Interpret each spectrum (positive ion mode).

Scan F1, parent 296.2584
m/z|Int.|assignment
55.019|16|C3H3O+
55.055|24|C4H7+
57.071|89|C4H9+
67.055|73|C5H7+
69.070|61|C5H9+
71.086|43|C5H11+
79.055|36|C6H7+
81.070|100|C6H9+
83.086|37|C6H11+
85.029|14|C4H5O2+
85.102|23|C6H13+
93.070|48|C7H9+
95.086|94|C7H11+
97.065|16|C6H9O+
97.102|19|C7H13+
107.086|47|C8H11+
109.102|51|C8H13+
119.086|15|C9H11+
121.101|45|C9H13+
123.117|18|C9H15+
127.112|27|C8H15O+
135.117|45|C10H15+
137.133|16|C10H17+
149.133|18|C11H17+
153.127|31|C10H17O+
155.143|28|C10H19O+
261.221|32|C18H29O+
279.232|49|C18H31O2+
Annotation?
Ion formula C18H34NO2+; adduct and structure open. RT 551 s.

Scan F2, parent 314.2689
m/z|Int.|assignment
55.055|16|C4H7+
57.071|67|C4H9+
67.055|61|C5H7+
69.071|36|C5H9+
71.086|58|C5H11+
79.055|32|C6H7+
81.070|100|C6H9+
83.086|29|C6H11+
85.102|33|C6H13+
93.070|36|C7H9+
95.086|79|C7H11+
97.101|18|C7H13+
107.086|41|C8H11+
109.102|49|C8H13+
111.080|17|C7H11O+
121.101|51|C9H13+
123.117|22|C9H15+
124.022|56|
135.080|18|C9H11O+
135.117|34|C10H15+
137.133|16|C10H17+
149.096|21|C10H13O+
155.143|55|C10H19O+
186.091|25|
188.071|89|
243.211|20|C18H27+
261.221|59|C18H29O+
279.232|52|C18H31O2+
Annotation?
Ion formula C18H36NO3+; adduct and structure open. RT 551 s.

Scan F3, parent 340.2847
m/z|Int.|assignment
55.055|9|C4H7+
57.071|15|C4H9+
67.055|12|C5H7+
69.071|12|C5H9+
72.045|65|C3H6NO+
74.097|50|C4H12N+
81.070|20|C6H9+
83.086|8|C6H11+
86.097|13|C5H12N+
93.070|12|C7H9+
95.086|16|C7H11+
105.070|8|C8H9+
107.086|7|C8H11+
112.076|15|C6H10NO+
114.092|14|C6H12NO+
119.085|10|C9H11+
121.102|10|C9H13+
123.117|11|C9H15+
128.107|13|C7H14NO+
134.060|45|C8H8NO+
135.064|16|
147.117|10|C11H15+
178.086|45|
182.154|32|C11H20NO+
210.185|100|C13H24NO+
217.194|10|
304.263|8|
312.014|9|
Which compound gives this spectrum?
Ion formula C20H38NO3+; adduct and structure open. RT 551 s.

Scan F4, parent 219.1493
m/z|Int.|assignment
69.071|19|C5H9+
106.066|14|C7H8N+
112.076|78|C6H10NO+
134.060|100|C8H8NO+
219.149|15|precursor
Annotation?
C13H19N2O+; most likely C13H18N2O as [M+H]+. No structure assigned. RT 553 s.
Structure candidates for C13H18N2O [M+H]+, most likely first: 0.16 N-methyl-N-phenylpiperidine-1-carboxamide, CN(C(=O)N1CCCCC1)c1ccccc1; 0.84 not listed

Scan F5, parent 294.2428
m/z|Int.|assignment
55.055|4|
57.071|42|C4H9+
67.055|9|C5H7+
69.071|6|C5H9+
79.055|4|C6H7+
81.034|5|C5H5O+
81.070|6|C6H9+
83.086|6|C6H11+
91.055|5|C7H7+
93.070|7|C7H9+
95.050|18|C6H7O+
95.086|7|C7H11+
97.065|3|
105.070|4|
107.086|5|C8H11+
109.101|9|C8H13+
119.086|4|
127.112|15|C8H15O+
133.101|8|C10H13+
151.112|10|C10H15O+
165.127|3|
179.143|100|C12H19O+
193.159|4|
195.138|4|
249.221|3|
259.205|4|
277.216|28|C18H29O2+
Annotation?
Ion formula C18H32NO2+; adduct and structure open. RT 555 s.

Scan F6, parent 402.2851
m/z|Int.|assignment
55.055|21|C4H7+
57.071|20|C4H9+
67.055|32|C5H7+
69.070|34|C5H9+
71.086|20|C5H11+
72.045|15|C3H6NO+
74.097|100|C4H12N+
79.055|17|C6H7+
81.070|33|C6H9+
83.086|14|C6H11+
85.102|24|C6H13+
90.055|53|C3H8NO2+
93.070|27|C7H9+
95.086|39|C7H11+
97.102|20|C7H13+
99.081|23|C6H11O+
105.070|12|C8H9+
107.086|20|C8H11+
109.102|23|C8H13+
113.096|31|C7H13O+
121.101|29|C9H13+
125.096|16|C8H13O+
133.101|11|C10H13+
139.112|36|C9H15O+
151.112|13|C10H15O+
185.117|14|C10H17O3+
277.216|40|C18H29O2+
295.227|40|C18H31O3+
Annotation?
Ion formula C21H40NO6+; adduct and structure open. RT 556 s.

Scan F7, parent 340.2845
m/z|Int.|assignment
57.070|20|C4H9+
67.055|24|C5H7+
69.070|17|C5H9+
72.045|75|C3H6NO+
74.097|100|C4H12N+
79.055|13|C6H7+
81.071|26|C6H9+
83.086|10|C6H11+
93.070|15|C7H9+
95.086|20|C7H11+
107.086|17|C8H11+
112.076|19|C6H10NO+
118.032|16|
121.101|14|C9H13+
125.096|9|C8H13O+
128.107|11|C7H14NO+
132.048|13|
134.044|11|
134.060|13|C8H8NO+
167.994|16|
178.086|67|
191.106|22|
198.149|13|C11H20NO2+
210.185|41|C13H24NO+
212.164|20|C12H22NO2+
230.175|63|C12H24NO3+
312.016|10|
322.275|13|C20H36NO2+
Best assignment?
C20H38NO3+; most likely C20H37NO3 as [M+H]+. No structure assigned. RT 560 s.
Structure candidates for C20H37NO3 [M+H]+, most likely first: 0.14 16-(butylamino)-16-oxohexadec-11-enoic acid, CCCCNC(=O)CCCC=CCCCCCCCCCC(=O)O; 0.86 not listed

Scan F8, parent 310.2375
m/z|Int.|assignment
57.071|5|C4H9+
67.055|3|
69.070|19|C5H9+
81.070|5|C6H9+
85.102|8|C6H13+
93.070|3|
95.050|3|
95.086|5|C7H11+
107.086|4|
109.102|4|C8H13+
111.092|8|
112.076|100|
113.096|7|C7H13O+
163.112|7|C11H15O+
165.128|4|C11H17O+
181.170|13|
247.206|8|C17H27O+
275.201|6|C18H27O2+
293.213|10|C18H29O3+
Which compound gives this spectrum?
Ion formula C18H32NO3+; adduct and structure open. RT 561 s.

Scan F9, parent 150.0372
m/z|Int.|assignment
53.039|3|C4H5+
92.062|3|
95.050|8|
105.045|4|
109.011|64|C6H5S+
135.014|29|C7H5NS+•
150.037|100|precursor
Which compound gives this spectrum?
Ion formula C8H8NS+; adduct and structure open. RT 561 s.
Structure candidates for C8H8NS [M]+, most likely first: 0.36 3-methyl-1,3-benzothiazol-3-ium, C[n+]1csc2ccccc21; 0.04 C[n+]1cc2ccccc2s1 (in silico); 0.04 1-methyl-1,3-benzothiazol-1-ium, C[s+]1cnc2ccccc21; 0.56 not listed

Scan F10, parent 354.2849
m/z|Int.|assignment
57.071|4|C4H9+
59.050|32|C3H7O+
87.045|14|C4H7O2+
89.060|3|
101.097|7|C6H13O+
103.076|100|C5H11O2+
119.070|4|C5H11O3+
163.133|3|
Which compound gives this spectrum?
C17H40NO6+; most likely C17H36O6 as [M+NH4]+. No structure assigned. Likely class: Organooxygen compounds. RT 561 s.
Structure candidates for C17H36O6 [M+NH4]+, most likely first: 0.42 CCCCOCCOCCOCOCCOCCOCCCC; 0.58 not listed

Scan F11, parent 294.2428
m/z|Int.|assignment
57.071|86|C4H9+
67.055|22|C5H7+
69.070|16|C5H9+
71.086|72|C5H11+
72.045|12|C3H6NO+
79.055|14|C6H7+
81.070|48|C6H9+
91.055|12|C7H7+
93.070|18|C7H9+
95.050|32|C6H7O+
95.086|23|C7H11+
109.102|10|C8H13+
119.086|16|C9H11+
123.117|14|C9H15+
133.101|11|C10H13+
137.096|50|C9H13O+
141.127|43|C9H17O+
167.994|17|
179.143|11|C12H19O+
180.102|25|C10H14NO2+
181.105|65|
182.108|60|
193.159|100|C13H21O+
237.168|37|
238.143|21|
238.171|85|
249.221|24|C17H29O+
277.216|59|C18H29O2+
Which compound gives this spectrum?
Ion formula C18H32NO2+; adduct and structure open. RT 565 s.

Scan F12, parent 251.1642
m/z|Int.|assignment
55.055|4|
57.034|3|
57.071|100|C4H9+
67.055|9|C5H7+
69.071|8|C5H9+
71.086|6|C5H11+
79.055|5|C6H7+
81.070|15|C6H9+
83.086|6|C6H11+
93.070|8|C7H9+
95.050|5|C6H7O+
95.086|15|C7H11+
98.985|8|
107.086|6|C8H11+
109.101|10|C8H13+
116.053|4|
121.101|8|C9H13+
123.117|5|C9H15+
133.101|3|
135.117|5|C10H15+
139.039|22|C7H7O3+
177.091|3|
191.107|5|C12H15O2+
192.110|17|
195.102|93|C11H15O3+
210.121|6|
215.085|4|
251.164|60|precursor
Identity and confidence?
C15H23O3+; most likely C15H22O3 as [M+H]+. No structure assigned. RT 566 s.
Structure candidates for C15H22O3 [M+H]+, most likely first: 0.15 3,5-Di-Tert-Butyl-4-Hydroxybenzoic Acid, CC(C)(C)c1cc(C(=O)O)cc(C(C)(C)C)c1O; 0.85 not listed

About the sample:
Instrument: Q Exactive HF
Preparation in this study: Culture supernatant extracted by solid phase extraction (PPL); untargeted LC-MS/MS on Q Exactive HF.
Study design: Exo-metabolomics of culture supernatant from iron oxidizing bacteria, compared with medium blanks. Supernatants were solid phase extracted and analysed by untargeted LC-MS/MS.
Material: culture supernatant
Extract: solid phase extraction (PPL)
Study: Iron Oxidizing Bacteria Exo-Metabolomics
Tags: Non-targeted Metabolomics, Iron Oxidizing Bacteria, Exo-Metabolome
